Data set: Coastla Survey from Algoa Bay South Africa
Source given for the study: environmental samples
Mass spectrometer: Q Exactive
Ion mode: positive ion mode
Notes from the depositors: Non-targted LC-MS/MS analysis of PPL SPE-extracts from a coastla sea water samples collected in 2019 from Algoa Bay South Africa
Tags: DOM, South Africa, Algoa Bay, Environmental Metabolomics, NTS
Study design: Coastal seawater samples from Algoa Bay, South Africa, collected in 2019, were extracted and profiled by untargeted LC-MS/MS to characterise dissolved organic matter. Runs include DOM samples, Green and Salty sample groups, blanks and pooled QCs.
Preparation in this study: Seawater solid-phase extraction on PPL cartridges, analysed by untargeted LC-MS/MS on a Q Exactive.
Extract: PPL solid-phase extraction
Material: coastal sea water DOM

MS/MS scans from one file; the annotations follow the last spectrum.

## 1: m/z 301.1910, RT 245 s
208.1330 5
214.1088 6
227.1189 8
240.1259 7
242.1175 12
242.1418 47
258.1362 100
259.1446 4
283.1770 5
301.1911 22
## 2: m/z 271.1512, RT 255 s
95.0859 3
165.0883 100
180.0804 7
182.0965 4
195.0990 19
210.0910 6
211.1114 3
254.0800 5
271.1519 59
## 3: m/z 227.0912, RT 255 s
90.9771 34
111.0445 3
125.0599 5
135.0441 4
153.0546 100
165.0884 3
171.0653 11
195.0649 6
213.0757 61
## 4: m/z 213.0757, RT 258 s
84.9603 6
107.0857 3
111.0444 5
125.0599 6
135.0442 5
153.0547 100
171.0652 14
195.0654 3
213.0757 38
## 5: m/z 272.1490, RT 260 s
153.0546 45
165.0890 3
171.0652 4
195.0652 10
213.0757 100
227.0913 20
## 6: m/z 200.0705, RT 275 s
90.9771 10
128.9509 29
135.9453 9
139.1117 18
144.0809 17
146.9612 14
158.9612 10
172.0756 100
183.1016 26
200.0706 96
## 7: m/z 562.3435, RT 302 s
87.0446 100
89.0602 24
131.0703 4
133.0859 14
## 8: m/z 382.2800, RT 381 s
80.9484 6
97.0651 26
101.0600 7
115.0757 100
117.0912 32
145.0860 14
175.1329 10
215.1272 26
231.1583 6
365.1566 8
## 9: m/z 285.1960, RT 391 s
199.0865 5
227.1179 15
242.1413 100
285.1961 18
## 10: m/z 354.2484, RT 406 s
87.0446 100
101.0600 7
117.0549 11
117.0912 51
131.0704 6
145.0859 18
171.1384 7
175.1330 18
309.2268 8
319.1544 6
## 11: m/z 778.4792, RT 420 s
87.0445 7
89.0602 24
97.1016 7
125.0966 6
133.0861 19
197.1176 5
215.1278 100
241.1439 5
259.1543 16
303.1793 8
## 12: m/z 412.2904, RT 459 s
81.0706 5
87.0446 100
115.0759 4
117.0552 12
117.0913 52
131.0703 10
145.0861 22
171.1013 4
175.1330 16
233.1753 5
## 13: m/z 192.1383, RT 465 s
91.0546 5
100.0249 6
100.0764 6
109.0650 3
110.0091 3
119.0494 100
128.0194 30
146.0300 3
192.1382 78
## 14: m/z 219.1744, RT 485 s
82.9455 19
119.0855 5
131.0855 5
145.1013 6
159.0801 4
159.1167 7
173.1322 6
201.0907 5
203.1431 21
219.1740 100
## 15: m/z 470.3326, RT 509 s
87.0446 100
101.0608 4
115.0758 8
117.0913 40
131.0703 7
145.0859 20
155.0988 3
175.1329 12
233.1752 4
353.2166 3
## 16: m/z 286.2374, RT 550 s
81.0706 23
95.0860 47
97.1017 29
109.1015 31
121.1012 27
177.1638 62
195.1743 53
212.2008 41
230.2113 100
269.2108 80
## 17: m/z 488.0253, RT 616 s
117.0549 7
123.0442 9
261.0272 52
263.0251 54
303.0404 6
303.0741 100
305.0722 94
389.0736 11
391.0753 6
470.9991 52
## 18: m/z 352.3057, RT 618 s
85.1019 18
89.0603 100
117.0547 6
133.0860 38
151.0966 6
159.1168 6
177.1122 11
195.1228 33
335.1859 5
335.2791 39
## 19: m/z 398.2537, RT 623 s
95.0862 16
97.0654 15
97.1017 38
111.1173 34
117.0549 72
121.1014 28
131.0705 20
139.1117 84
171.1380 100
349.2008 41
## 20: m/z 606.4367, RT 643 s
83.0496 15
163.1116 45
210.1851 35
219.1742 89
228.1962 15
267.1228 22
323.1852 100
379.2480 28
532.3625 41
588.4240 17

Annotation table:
1 (301.1910): Ion C18H25N2O2+, likely [M+H]+ of C18H24N2O2; structure open.
Assigned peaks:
  208.1330: C12H18NO2+ loss of C6H7N
  227.1189: C14H15N2O+ loss of C4H10O
  242.1175: C15H16NO2+ loss of C3H9N
  242.1418: C15H18N2O+•
  258.1362: C15H18N2O2+•
  259.1446: C15H19N2O2+ loss of C3H6
  301.1911: C18H25N2O2+ precursor
2 (271.1512): Ion formula C10H19N6O3+; adduct and structure open. Another ion of the same compound would help confirm this.
Assigned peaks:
  165.0883: C6H9N6+ loss of C4H10O3
  195.0990: C7H11N6O+ loss of C3H8O2
  271.1519: C10H19N6O3+ precursor
3 (227.0912): Ion C11H15O5+, likely [M+H]+ of C11H14O5; structure open.
Chance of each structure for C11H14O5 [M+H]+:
  COC(=O)C(C(C)=O)=C1C(=O)OCC1(C)C (0.06)
  dimethyl 2,3-dimethyl-5-oxocyclopentene-1,3-dicarboxylate, COC(=O)C1=C(C)C(C)(C(=O)OC)CC1=O (0.04)
  none of these (0.90)
Assigned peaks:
  125.0599: C7H9O2+ loss of C4H6O3
  153.0546: C8H9O3+ loss of C3H6O2
  171.0653: C8H11O4+ loss of C3H4O
  195.0649: C10H11O4+ loss of CH4O
  213.0757: C10H13O5+ loss of CH2
4 (213.0757): Ion formula C10H13O5+; adduct and structure open. Co-elutes with 3, which gives this ion as a fragment: possibly formed in the source.
Assigned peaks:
  111.0444: C6H7O2+ loss of C4H6O3
  125.0599: C7H9O2+ loss of C3H4O3
  135.0442: C8H7O2+ loss of C2H6O3
  153.0547: C8H9O3+ loss of C2H4O2
  171.0652: C8H11O4+ loss of C2H2O
  213.0757: C10H13O5+ precursor
5 (272.1490): Ion formula C13H22NO5+; adduct and structure open.
Assigned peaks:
  153.0546: C8H9O3+ loss of C5H13NO2
  195.0652: C10H11O4+ loss of C3H11NO
  213.0757: C10H13O5+ loss of C3H9N
  227.0913: C11H15O5+ loss of C2H7N
6 (200.0705): Ion formula C12H10NO2+; adduct and structure open.
Assigned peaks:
  144.0809: C10H10N+ loss of C2O2
  172.0756: C11H10NO+ loss of CO
  200.0706: C12H10NO2+ precursor
7 (562.3435): Ion C24H52NO13+, likely [M+NH4]+ of C24H48O13; structure open. Likely class: Organooxygen compounds.
Chance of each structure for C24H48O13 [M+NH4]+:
  CC(=O)OCCOCCOCCOCCOCCOCCOCCOCCOCCOCCOCCO (in silico) (0.22)
  none of these (0.78)
Assigned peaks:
  87.0446: C4H7O2+
  89.0602: C4H9O2+
  131.0703: C6H11O3+
  133.0859: C6H13O3+
8 (382.2800): Ion C18H40NO7+, likely [M+NH4]+ of C18H36O7; structure open. Likely class: Organooxygen compounds.
Chance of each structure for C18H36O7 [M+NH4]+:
  CC(O)COC(C)COC(C)COC(C)COC(C)COCC1CO1 (in silico) (0.07)
  CC(O)COC(C)COCC(C)OCC(C)OCC1COC(C)(C)O1 (0.04)
  CC(=O)COCC(C)OCC(C)OCC(C)OCC(C)OCC(C)O (in silico) (0.03)
  none of these (0.86)
Assigned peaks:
  97.0651: C6H9O+
  101.0600: C5H9O2+
  115.0757: C6H11O2+
  117.0912: C6H13O2+
  145.0860: C7H13O3+
  175.1329: C9H19O3+
9 (285.1960): Ion C18H25N2O+, likely [M+H]+ of C18H24N2O; structure open.
Assigned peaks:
  199.0865: C12H11N2O+ loss of C6H14
  227.1179: C14H15N2O+ loss of C4H10
  242.1413: C15H18N2O+•
  285.1961: C18H25N2O+ precursor
10 (354.2484): Ion C16H36NO7+, likely [M+NH4]+ of C16H32O7; structure open.
Chance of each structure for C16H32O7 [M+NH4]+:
  CC(O)COC(C)COC(C)COC(C)COC(C)COC=O (in silico) (0.08)
  O=COCCCOCCCOCCCOCCCOCCCO (in silico) (0.06)
  none of these (0.86)
Assigned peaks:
  87.0446: C4H7O2+
  101.0600: C5H9O2+
  117.0549: C5H9O3+
  117.0912: C6H13O2+
  131.0704: C6H11O3+
  145.0859: C7H13O3+
  171.1384: C10H19O2+ loss of C6H17NO5
  175.1330: C9H19O3+ loss of C7H17NO4
11 (778.4792): Ion C35H72NO17+, likely [M+NH4]+ of C35H68O17; structure open.
Chance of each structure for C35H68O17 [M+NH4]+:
  O=C(O)CCCCCCCC(=O)OCCOCCOCCOCCOCCOCCOCCOCCOCCOCCOCCOCCOCCO (in silico) (0.22)
  none of these (0.78)
Assigned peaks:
  87.0445: C4H7O2+
  89.0602: C4H9O2+
  97.1016: C7H13+
  125.0966: C8H13O+
  133.0861: C6H13O3+
  197.1176: C11H17O3+
  215.1278: C11H19O4+
  241.1439: C13H21O4+
  259.1543: C13H23O5+
12 (412.2904): Ion C19H42NO8+, likely [M+NH4]+ of C19H38O8; structure open.
Chance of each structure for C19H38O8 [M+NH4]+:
  CC(O)COC(C)COC(C)COC(C)COC(C)COC(C)COC=O (in silico) (0.14)
  CC(COC(C)COC(C)COC(C)COC(C)COC(C)CO)OC=O (in silico) (0.06)
  none of these (0.80)
Assigned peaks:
  81.0706: C6H9+
  87.0446: C4H7O2+
  115.0759: C6H11O2+
  117.0552: C5H9O3+
  117.0913: C6H13O2+
  131.0703: C6H11O3+
  145.0861: C7H13O3+
  175.1330: C9H19O3+
  233.1753: C12H25O4+ loss of C7H17NO4
13 (192.1383): Ion formula C12H18NO+; adduct and structure open. Likely class: Benzene and substituted derivatives.
Assigned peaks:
  91.0546: C7H7+ loss of C5H11NO
  100.0764: C5H10NO+ loss of C7H8
  119.0494: C8H7O+ loss of C4H11N
  192.1382: C12H18NO+ precursor
14 (219.1744): Ion formula C15H23O+; adduct and structure open.
Chance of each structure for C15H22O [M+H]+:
  Solavetivone, C=C(C)C1CCC2(C1)C(C)=CC(=O)CC2C (0.07)
  5-methyl-10-prop-2-enyltricyclo[6.2.1.02,7]undecan-4-one, C=CCC1CC2CC1C1CC(=O)C(C)CC21 (0.05)
  none of these (0.88)
Assigned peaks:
  119.0855: C9H11+ loss of C6H12O
  131.0855: C10H11+ loss of C5H12O
  145.1013: C11H13+ loss of C4H10O
  159.1167: C12H15+ loss of C3H8O
  173.1322: C13H17+ loss of C2H6O
  203.1431: C14H19O+ loss of CH4
  219.1740: C15H23O+ precursor
15 (470.3326): Ion C22H48NO9+, likely [M+NH4]+ of C22H44O9; structure open.
Assigned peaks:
  87.0446: C4H7O2+
  115.0758: C6H11O2+
  117.0913: C6H13O2+
  131.0703: C6H11O3+
  145.0859: C7H13O3+
  175.1329: C9H19O3+
16 (286.2374): Ion C16H32NO3+, likely [M+H]+ of C16H31NO3; structure open.
Assigned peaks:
  81.0706: C6H9+
  95.0860: C7H11+ loss of C9H21NO3
  97.1017: C7H13+ loss of C9H19NO3
  109.1015: C8H13+ loss of C8H19NO3
  121.1012: C9H13+ loss of C7H19NO3
  177.1638: C13H21+ loss of C3H11NO3
  195.1743: C13H23O+ loss of C3H9NO2
  212.2008: C13H26NO+ loss of C3H6O2
  230.2113: C13H28NO2+ loss of C3H4O
  269.2108: C16H29O3+ loss of NH3
17 (488.0253): The ion is best explained as C16H19KNO12S+.
Assigned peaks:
  117.0549: C5H9O3+
  123.0442: C7H7O2+
  263.0251: C5H11O12+
  303.0741: C15H13NO6+•
  389.0736: C15H17O12+ loss of CH2KNS
  470.9991: C16H16KO12S+ loss of NH3
18 (352.3057): Ion C18H42NO5+, likely [M+NH4]+ of C18H38O5; structure open. Likely class: Organooxygen compounds.
Chance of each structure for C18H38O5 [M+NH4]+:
  2-[2-[2-(2-decoxyethoxy)ethoxy]ethoxy]ethanol, CCCCCCCCCCOCCOCCOCCOCCO (0.37)
  2-[2-[2-[2-(8-methylnonoxy)ethoxy]ethoxy]ethoxy]ethanol, CC(C)CCCCCCCOCCOCCOCCOCCO (0.05)
  none of these (0.58)
Assigned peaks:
  85.1019: C6H13+
  117.0547: C5H9O3+
  151.0966: C6H15O4+
  159.1168: C12H15+ loss of C6H27NO5
  195.1228: C8H19O5+ loss of C10H23N
  335.2791: C18H39O5+ loss of NH3
19 (398.2537): Ion C21H36NO6+, likely [M+NH4]+ of C21H32O6; structure open.
Assigned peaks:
  95.0862: C7H11+
  97.0654: C6H9O+
  97.1017: C7H13+
  111.1173: C8H15+
  117.0549: C5H9O3+
  121.1014: C9H13+
  131.0705: C6H11O3+
  139.1117: C9H15O+
  171.1380: C10H19O2+
  349.2008: C20H29O5+ loss of CH7NO
20 (606.4367): Ion C35H60NO7+, likely [M+H]+ of C35H59NO7; structure open.
Assigned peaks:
  83.0496: C5H7O+
  163.1116: C11H15O+
  210.1851: C13H24NO+
  219.1742: C15H23O+
  228.1962: C13H26NO2+
  267.1228: C14H19O5+
  323.1852: C18H27O5+
  379.2480: C22H35O5+
